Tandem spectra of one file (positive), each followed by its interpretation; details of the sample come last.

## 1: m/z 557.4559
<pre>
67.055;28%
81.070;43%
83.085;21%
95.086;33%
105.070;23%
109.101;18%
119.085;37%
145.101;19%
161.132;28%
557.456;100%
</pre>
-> Composition C36H61O4+; not identified further. RT 6.3 min.
Peak assignments: m/z 67.055 C5H7+; m/z 81.070 C6H9+; m/z 83.085 C6H11+; m/z 95.086 C7H11+; m/z 105.070 C8H9+; m/z 109.101 C8H13+; m/z 119.085 C9H11+; m/z 145.101 C11H13+; m/z 161.132 C12H17+; m/z 557.456 C36H61O4+ precursor

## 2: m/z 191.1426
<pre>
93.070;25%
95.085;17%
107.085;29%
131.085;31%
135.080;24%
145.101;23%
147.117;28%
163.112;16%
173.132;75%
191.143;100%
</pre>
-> Composition C13H19O+; not identified further. RT 6.4 min.
Peak assignments: m/z 93.070 C7H9+ loss of C6H10O; m/z 95.085 C7H11+ loss of C6H8O; m/z 107.085 C8H11+ loss of C5H8O; m/z 131.085 C10H11+ loss of C3H8O; m/z 135.080 C9H11O+ loss of C4H8; m/z 145.101 C11H13+ loss of C2H6O; m/z 147.117 C11H15+ loss of C2H4O; m/z 163.112 C11H15O+ loss of C2H4; m/z 173.132 C13H17+ loss of H2O; m/z 191.143 C13H19O+ precursor

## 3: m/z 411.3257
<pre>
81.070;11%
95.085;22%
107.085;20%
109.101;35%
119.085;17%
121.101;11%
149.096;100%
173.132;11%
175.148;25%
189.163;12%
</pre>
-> Composition C28H43O2+; not identified further. RT 6.4 min.
Peak assignments: m/z 81.070 C6H9+; m/z 95.085 C7H11+; m/z 107.085 C8H11+; m/z 109.101 C8H13+; m/z 119.085 C9H11+; m/z 121.101 C9H13+; m/z 149.096 C10H13O+; m/z 173.132 C13H17+; m/z 175.148 C13H19+; m/z 189.163 C14H21+

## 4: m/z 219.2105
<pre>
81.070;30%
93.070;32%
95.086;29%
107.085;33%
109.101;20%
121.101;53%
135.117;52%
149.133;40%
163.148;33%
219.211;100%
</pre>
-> Composition C16H27+; not identified further. RT 6.4 min.
Peak assignments: m/z 81.070 C6H9+; m/z 93.070 C7H9+; m/z 95.086 C7H11+; m/z 107.085 C8H11+; m/z 109.101 C8H13+; m/z 121.101 C9H13+ loss of C7H14; m/z 135.117 C10H15+ loss of C6H12; m/z 149.133 C11H17+ loss of C5H10; m/z 163.148 C12H19+ loss of C4H8; m/z 219.211 C16H27+ precursor

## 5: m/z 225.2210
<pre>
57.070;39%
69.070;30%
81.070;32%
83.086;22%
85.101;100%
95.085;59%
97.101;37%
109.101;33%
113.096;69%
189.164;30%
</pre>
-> Composition C15H29O+; not identified further. RT 6.5 min.
Peak assignments: m/z 57.070 C4H9+; m/z 69.070 C5H9+; m/z 81.070 C6H9+; m/z 83.086 C6H11+; m/z 85.101 C6H13+; m/z 95.085 C7H11+; m/z 97.101 C7H13+; m/z 109.101 C8H13+; m/z 113.096 C7H13O+

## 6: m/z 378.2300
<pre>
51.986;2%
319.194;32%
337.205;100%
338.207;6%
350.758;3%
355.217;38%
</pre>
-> Unknown. RT 6.5 min.

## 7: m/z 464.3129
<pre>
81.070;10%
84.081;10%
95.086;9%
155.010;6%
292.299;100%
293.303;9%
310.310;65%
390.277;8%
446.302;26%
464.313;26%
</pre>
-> Ion C23H47NO6P+, likely [M+H]+ of C23H46NO6P; structure open. RT 6.5 min.
Possible structures for C23H46NO6P [M+H]+ (probability): CCCCCC=CCC=CCCCCCCCCNCCOP(=O)(O)OCC(O)CO (in silico), p=0.13; none of these, p=0.87
Peak assignments: m/z 81.070 C6H9+; m/z 84.081 C5H10N+; m/z 95.086 C7H11+; m/z 155.010 C3H8O5P+; m/z 292.299 C20H38N+; m/z 310.310 C20H40NO+; m/z 390.277 C20H41NO4P+ loss of C3H6O2; m/z 446.302 C23H45NO5P+ loss of H2O; m/z 464.313 C23H47NO6P+ precursor

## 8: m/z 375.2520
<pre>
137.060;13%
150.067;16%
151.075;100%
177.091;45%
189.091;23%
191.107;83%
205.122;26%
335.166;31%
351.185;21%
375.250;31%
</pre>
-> Ion C23H35O4+, likely [M+H]+ of C23H34O4; structure open. RT 6.5 min.
Possible structures for C23H34O4 [M+H]+ (probability): CC(=CCCC1(C)CCc2cc(O)c(C)c(C)c2O1)CCCC(C)C(=O)O, p=0.31; COc1cc(C)c2c(c1)CCC(C)(CCCC(C)CC=CC(C)C(=O)O)O2 (in silico), p=0.03; none of these, p=0.66
Peak assignments: m/z 137.060 C8H9O2+; m/z 150.067 C9H10O2+•; m/z 151.075 C9H11O2+; m/z 177.091 C11H13O2+; m/z 189.091 C12H13O2+; m/z 191.107 C12H15O2+; m/z 205.122 C13H17O2+; m/z 375.250 C23H35O4+ precursor

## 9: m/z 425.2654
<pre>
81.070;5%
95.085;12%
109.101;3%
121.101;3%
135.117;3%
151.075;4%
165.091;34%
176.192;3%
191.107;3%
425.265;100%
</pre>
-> Ion C25H38NaO4+, likely [M+Na]+ of C25H38O4; structure open. Another ion of the same compound would help confirm this. RT 6.5 min.
Peak assignments: m/z 81.070 C6H9+; m/z 95.085 C7H11+; m/z 109.101 C8H13+; m/z 121.101 C9H13+; m/z 135.117 C10H15+; m/z 151.075 C9H11O2+; m/z 165.091 C10H13O2+; m/z 191.107 C12H15O2+; m/z 425.265 C25H38NaO4+ precursor

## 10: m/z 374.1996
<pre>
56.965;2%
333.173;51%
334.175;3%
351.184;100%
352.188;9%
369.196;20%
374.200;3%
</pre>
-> No confident match or formula. RT 6.6 min.

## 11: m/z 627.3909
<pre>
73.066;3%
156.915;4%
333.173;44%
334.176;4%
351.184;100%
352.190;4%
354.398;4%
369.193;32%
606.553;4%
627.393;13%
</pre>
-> Unassigned. RT 6.6 min.

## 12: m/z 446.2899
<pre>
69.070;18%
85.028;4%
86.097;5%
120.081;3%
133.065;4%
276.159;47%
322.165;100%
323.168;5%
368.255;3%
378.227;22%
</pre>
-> The ion is best explained as C26H40NO5+. RT 6.6 min.
Peak assignments: m/z 69.070 C5H9+; m/z 86.097 C5H12N+; m/z 276.159 C16H22NO3+; m/z 322.165 C17H24NO5+; m/z 378.227 C21H32NO5+ loss of C5H8

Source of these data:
Source: Homo sapiens
Acquired on: Q Exactive
Preparation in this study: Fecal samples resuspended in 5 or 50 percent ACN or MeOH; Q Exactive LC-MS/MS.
Sample: material: feces; extract: 5% methanol
Dataset: Fecal characterization test dataset
Tags: feces
